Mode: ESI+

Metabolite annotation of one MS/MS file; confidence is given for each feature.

{"title": "F1", "charge": "1+", "pepmass": 293.1165, "rt_seconds": 155, "mz_array": [293.117,149.074,102.038,180.066,126.055,131.064,103.040,132.048,78.038,85.029,127.039,154.086,120.048,231.117,198.076,275.105,257.096,72.045,99.045,175.053,156.066,61.011,103.021,237.736], "intensity_array": [100,94,31,29,25,24,19,15,12,9,9,7,7,7,6,6,6,4,4,4,3,3,3,3], "annotation": ["precursor","C5H13N2OS+","C4H8NS+","C9H10NO3+","C6H8NO2+","C5H11N2S+","C4H7O3+","C5H10NOS+","C2H8NS+","C4H5O2+","C6H7O3+","C8H12NO2+","C4H10NOS+","C10H19N2O2S+ loss of CH2O3","C9H12NO4+ loss of C2H9NOS","","C11H17N2O3S+ loss of 2 H2O","C3H6NO+","C5H7O2+","","","","",""]}
Result: The ion is C11H21N2O5S+.

{"title": "F2", "charge": "1+", "pepmass": 423.1795, "rt_seconds": 155, "mz_array": [293.117,149.074,405.169,102.038,180.065,131.064,126.055,78.038,103.040,132.048,261.126,85.029,198.076,88.022,120.048,175.054,231.117,99.056,154.086,159.059,184.097], "intensity_array": [100,42,27,14,13,11,9,6,6,6,5,5,4,3,3,3,3,3,2,2,2], "annotation": ["C11H21N2O5S+","C5H13N2OS+","C17H29N2O7S+ loss of H2O","C4H8NS+","C9H10NO3+","C5H11N2S+","C6H8NO2+","C2H8NS+","","C5H10NOS+","","C4H5O2+","C9H12NO4+","","","","","","","",""]}
Result: Ion C17H31N2O8S+, likely [M+H]+ of C17H30N2O8S; structure open.
Possible structures for C17H30N2O8S [M+H]+ (probability): CC(C)(CO)C(O)C(=O)NCCC(=O)NCCSC(=O)CC(O)CCC(=O)O: 0.11; CC(O)(CC(=O)O)CC(=O)SCCNC(=O)CCNC(=O)C(O)C(C)(C)CO (in silico): 0.05; not listed: 0.84

{"title": "F3", "charge": "1+", "pepmass": 445.1617, "rt_seconds": 155, "mz_array": [445.162,383.161,301.120,343.130,253.098,385.141,427.150,171.057,254.141,97.107,190.029,165.121,140.866,83.052,430.701,74.945], "intensity_array": [100,16,11,6,3,3,2,2,1,1,1,1,1,1,1,1], "annotation": ["precursor","C16H28N2NaO5S+ loss of CH2O3","","C13H24N2NaO5S+","C10H18N2NaO2S+","C15H26N2NaO6S+ loss of C2H4O2","","C5H12N2NaOS+","","","","","","","",""]}
Result: Ion C17H30N2NaO8S+, likely [M+Na]+ of C17H30N2O8S; structure open. Another ion of the same compound would help confirm this.

{"title": "F4", "charge": "1+", "pepmass": 382.2073, "rt_seconds": 158, "mz_array": [185.118,167.107,107.086,149.096,111.045,139.112,85.029,101.024,121.101,105.071,186.903], "intensity_array": [100,20,19,14,11,9,6,5,4,4,3], "annotation": ["C10H17O3+","C10H15O2+","C8H11+","C10H13O+","C6H7O2+","C9H15O+","C4H5O2+","C4H5O3+","","",""]}
Result: Ion C16H32NO9+, likely [M+NH4]+ of C16H28O9; structure open.

{"title": "F5", "charge": "1+", "pepmass": 344.1856, "rt_seconds": 159, "mz_array": [344.186,58.066,137.060,175.076,143.049,299.127,151.075,326.139,301.145,269.119,147.044,192.103,267.103,241.123,239.107,342.048,193.110], "intensity_array": [100,45,15,10,8,5,4,2,2,2,2,2,1,1,1,1,1], "annotation": ["precursor","C3H8N+","C8H9O2+","C11H11O2+","C10H7O+","","C9H11O2+","","C18H21O4+ loss of C2H5N","","","","","","","",""]}
Result: Tembetarine, COc1ccc(CC2c3cc(O)c(OC)cc3CC[N+]2(C)C)cc1O or a close isomer (C20H26NO4, [M]+). Class: Isoquinolines and derivatives.
Possible structures for C20H26NO4 [M]+ (probability): Tembetarine, COc1ccc(CC2c3cc(O)c(OC)cc3CC[N+]2(C)C)cc1O: 0.09; COc1cc(CC2c3cc(O)c(OC)cc3CC[N+]2(C)C)ccc1O: 0.09; COc1ccc(CC2c3cc(OC)c(O)cc3CC[N+]2(C)C)cc1O: 0.03; not listed: 0.79

{"title": "F6", "charge": "1+", "pepmass": 404.1552, "rt_seconds": 159, "mz_array": [207.065,225.076,175.039,147.044,119.049,192.041,91.055,180.087,126.927,52.992,85.029], "intensity_array": [100,63,35,10,6,4,4,4,3,2,2], "annotation": ["C11H11O4+","C11H13O5+","C10H7O3+","C9H7O2+","C8H7O+","","","","","",""]}
Result: Ion C17H26NO10+, likely [M+NH4]+ of C17H22O10; structure open. Class: Organooxygen compounds.
Possible structures for C17H22O10 [M+NH4]+ (probability): Sinapic acid O-glucoside, COc1cc(C=CC(=O)O)cc(OC)c1OC1OC(CO)C(O)C(O)C1O: 0.44; Sinapoylhexoside, COc1cc(C=CC(=O)OC2OC(CO)C(O)C(O)C2O)cc(OC)c1O: 0.40; not listed: 0.16

{"title": "F7", "charge": "1+", "pepmass": 370.1709, "rt_seconds": 164, "mz_array": [159.102,177.112,57.071,85.065,141.019,322.056,85.029,181.136], "intensity_array": [100,69,64,9,9,7,6,6], "annotation": ["C8H15O3+","C8H17O4+","C4H9+","C5H9O+","C6H5O4+","","C4H5O2+",""]}
Result: Ion C14H28NO10+, likely [M+NH4]+ of C14H24O10; structure open.

{"title": "F8", "charge": "1+", "pepmass": 700.2815, "rt_seconds": 165, "mz_array": [175.076,235.097,137.060,187.076,205.086,341.138,143.049,323.128,189.091,291.102,160.052,85.029,217.086,271.097,145.050,157.065], "intensity_array": [100,60,43,25,20,18,8,7,6,5,5,5,4,3,3,3], "annotation": ["C11H11O2+","C13H15O4+","C8H9O2+","C12H11O2+","C12H13O3+","C20H21O5+","C10H7O+","C20H19O4+","C12H13O2+","","","C4H5O2+","C13H13O3+","C16H15O4+","C6H9O4+",""]}
Result: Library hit: Pinoresinol diglucoside; C32H42O16; [M+NH4]+; COc1cc(C2OCC3C(c4ccc(OC5OC(CO)C(O)C(O)C5O)c(OC)c4)OCC23)ccc1OC1OC(CO)C(O)C(O)C1O. A positional isomer or stereoisomer could give the same spectrum.

{"title": "F9", "charge": "1+", "pepmass": 330.1702, "rt_seconds": 167, "mz_array": [192.102,330.170,137.060,175.076,143.049,299.128,151.076,177.079,267.102], "intensity_array": [100,71,22,13,12,5,3,3,2], "annotation": ["C11H14NO2+","precursor","C8H9O2+","C11H11O2+","C10H7O+","C18H19O4+ loss of CH5N","C9H11O2+","","C17H15O3+ loss of C2H9NO"]}
Result: [M+H]+, C19H23NO4, COc1ccc(CC2c3cc(O)c(OC)cc3CCN2C)cc1O, Reticuline [level 2]

{"title": "F10", "charge": "1+", "pepmass": 358.1649, "rt_seconds": 169, "mz_array": [263.070,295.097,326.138,235.075,248.047], "intensity_array": [100,60,45,3,3], "annotation": ["C17H11O3+ loss of C3H13NO2","C18H15O4+ loss of C2H9NO","C19H20NO4+ loss of CH4O","",""]}
Result: The ion is C20H24NO5+. Class: Aporphines.

{"title": "F11", "charge": "1+", "pepmass": 400.2178, "rt_seconds": 169, "mz_array": [85.029,145.050,97.029,73.029,115.039,127.039,163.060,251.149,57.034,69.034,295.102,61.029,109.029,259.081,91.039,133.049,241.071,223.060,81.034,87.044,99.044], "intensity_array": [100,79,63,53,40,35,31,21,21,20,15,12,10,8,8,7,6,5,5,4,4], "annotation": ["C4H5O2+","C6H9O4+","C5H5O2+","C3H5O2+","C5H7O3+","C6H7O3+","C6H11O5+","C11H23O6+","C3H5O+","C4H5O+","","C2H5O2+","C6H5O2+","","C3H7O3+","C5H9O4+","","","C5H5O+","C4H7O2+",""]}
Result: Ion C16H34NO10+, likely [M+NH4]+ of C16H30O10; structure open. Class: Fatty Acyls.
Possible structures for C16H30O10 [M+NH4]+ (probability): CC(C)CCOC1OC(COC2OCC(O)C(O)C2O)C(O)C(O)C1O: 0.10; CCCCCOC1OC(COC2OCC(O)C(O)C2O)C(O)C(O)C1O (in silico): 0.08; not listed: 0.82

{"title": "F12", "charge": "1+", "pepmass": 297.1119, "rt_seconds": 173, "mz_array": [265.086,297.113,233.060,237.092,205.065,222.068,250.063,282.089], "intensity_array": [100,63,21,20,14,7,6,4], "annotation": ["C17H13O3+ loss of CH4O","precursor","C16H9O2+ loss of C2H8O2","C16H13O2+ loss of C2H4O2","C15H9O+ loss of C3H8O3","","",""]}
Result: The ion is C18H17O4+.

{"title": "F13", "charge": "1+", "pepmass": 390.1399, "rt_seconds": 173, "mz_array": [105.034,197.082,179.071,141.019,85.030,123.045,321.352,57.034,271.334], "intensity_array": [100,64,58,9,4,4,3,2,2], "annotation": ["C7H5O+","C10H13O4+","C10H11O3+","C6H5O4+","","","","",""]}
Result: Ion C16H24NO10+, likely [M+NH4]+ of C16H20O10; structure open. Class: Organooxygen compounds.
Possible structures for C16H20O10 [M+NH4]+ (probability): O=C(OCC(O)COC1OC(C(=O)O)C(O)C(O)C1O)c1ccccc1: 0.30; O=C(OCC(CO)OC1OC(C(=O)O)C(O)C(O)C1O)c1ccccc1 (in silico): 0.09; not listed: 0.61

{"title": "F14", "charge": "1+", "pepmass": 178.0502, "rt_seconds": 173, "mz_array": [148.040,178.050,132.045,120.045,150.055,119.050,58.066,91.055,88.022], "intensity_array": [100,90,83,29,23,22,12,9,9], "annotation": ["C8H6NO2+ loss of CH2O","precursor","C8H6NO+ loss of CH2O2","C7H6NO+ loss of C2H2O2","C8H8NO2+ loss of CO","C8H7O+ loss of CHNO2","","C7H7+ loss of C2HNO3",""]}
Result: Tentative composition C9H8NO3+.

{"title": "F15", "charge": "1+", "pepmass": 196.0607, "rt_seconds": 173, "mz_array": [178.050,120.045,148.040,132.045,150.055,117.998,57.998], "intensity_array": [100,58,41,39,7,2,2], "annotation": ["C9H8NO3+ loss of H2O","C7H6NO+ loss of C2H4O3","C8H6NO2+ loss of CH4O2","C8H6NO+ loss of CH2O2 + H2O","C8H8NO2+ loss of CH2O2","",""]}
Result: Ion C9H10NO4+, likely [M+H]+ of C9H9NO4; structure open. Class: Benzene and substituted derivatives.
Possible structures for C9H9NO4 [M+H]+ (probability): 2-[(2-hydroxyacetyl)amino]benzoic acid, O=C(CO)Nc1ccccc1C(=O)O (in silico): 0.18; not listed: 0.82

{"title": "F16", "charge": "1+", "pepmass": 384.2231, "rt_seconds": 175, "mz_array": [205.144,123.117,81.071,141.128,159.138,67.055,187.133,85.029,263.931,73.898], "intensity_array": [100,82,49,48,28,18,12,10,5,4], "annotation": ["C10H21O4+","C9H15+","C6H9+","C9H17O+","C9H19O2+","C5H7+","C10H19O3+","C4H5O2+","",""]}
Result: Ion C16H34NO9+, likely [M+NH4]+ of C16H30O9; structure open.

{"title": "F17", "charge": "1+", "pepmass": 233.1173, "rt_seconds": 178, "mz_array": [215.107,233.117,57.034,161.060,197.096,169.102,189.091,187.076,205.122,186.068,191.071,163.075,154.079,187.110,123.044,160.932,107.849], "intensity_array": [100,92,41,41,35,27,23,16,16,14,14,12,11,10,10,10,8], "annotation": ["C14H15O2+ loss of H2O","precursor","C3H5O+","C10H9O2+ loss of C4H8O","C14H13O+ loss of 2 H2O","C13H13+ loss of CH2O2 + H2O","C12H13O2+ loss of C2H4O","C12H11O2+ loss of C2H6O","C13H17O2+ loss of CO","C12H10O2+•","C11H11O3+ loss of C3H6","C10H11O2+ loss of C4H6O","C12H10+•","","C7H7O2+","",""]}
Result: The ion is C14H17O3+.

{"title": "F18", "charge": "1+", "pepmass": 251.1278, "rt_seconds": 178, "mz_array": [137.060,233.118,161.060,57.034,191.070,251.128,215.107,143.050,119.050,177.092,197.097,91.055,220.991,97.066], "intensity_array": [100,31,21,21,7,6,6,5,5,4,3,2,2,2], "annotation": ["C8H9O2+","C14H17O3+ loss of H2O","C10H9O2+ loss of C4H10O2","C3H5O+","C11H11O3+ loss of C3H8O","precursor","C14H15O2+ loss of 2 H2O","","C8H7O+","","","","",""]}
Result: The ion is C14H19O4+.

{"title": "F19", "charge": "1+", "pepmass": 206.0813, "rt_seconds": 180, "mz_array": [120.081,188.071,118.066,146.060,206.082,103.055,87.008], "intensity_array": [100,14,14,12,7,4,2], "annotation": ["C8H10N+ loss of C3H2O3","C11H10NO2+ loss of H2O","C8H8N+ loss of C3H4O3","C9H8NO+ loss of C2H4O2","precursor","C8H7+",""]}
Result: The ion is C11H12NO3+. May be an in-source fragment.

{"title": "F20", "charge": "1+", "pepmass": 465.1031, "rt_seconds": 180, "mz_array": [303.050,85.029,97.029], "intensity_array": [100,7,2], "annotation": ["C15H11O7+","C4H5O2+","C5H5O2+"]}
Result: Putatively Hyperoside (C21H20O12, [M+H]+): O=c1c(OC2OC(CO)C(O)C(O)C2O)c(-c2ccc(O)c(O)c2)oc2cc(O)cc(O)c12 The spectrum does not separate it from Isoquercitroside (O=c1c(OC2OC(C(O)CO)C(O)C2O)c(-c2ccc(O)c(O)c2)oc2cc(O)cc(O)c12). (Flavonoids)

{"title": "F21", "charge": "1+", "pepmass": 626.1716, "rt_seconds": 180, "mz_array": [301.035,273.040,85.029,71.050,245.045,129.055,217.050,83.050], "intensity_array": [100,29,14,11,8,6,3,2], "annotation": ["C15H9O7+","C14H9O6+","C4H5O2+","C4H7O+","C13H9O5+","C6H9O3+","",""]}
Result: The ion is C27H32NO16+.

{"title": "F22", "charge": "1+", "pepmass": 165.0547, "rt_seconds": 182, "mz_array": [147.044,119.049,91.055], "intensity_array": [100,18,3], "annotation": ["C9H7O2+ loss of H2O","C8H7O+ loss of CH2O2",""]}
Result: The ion is C9H9O3+.
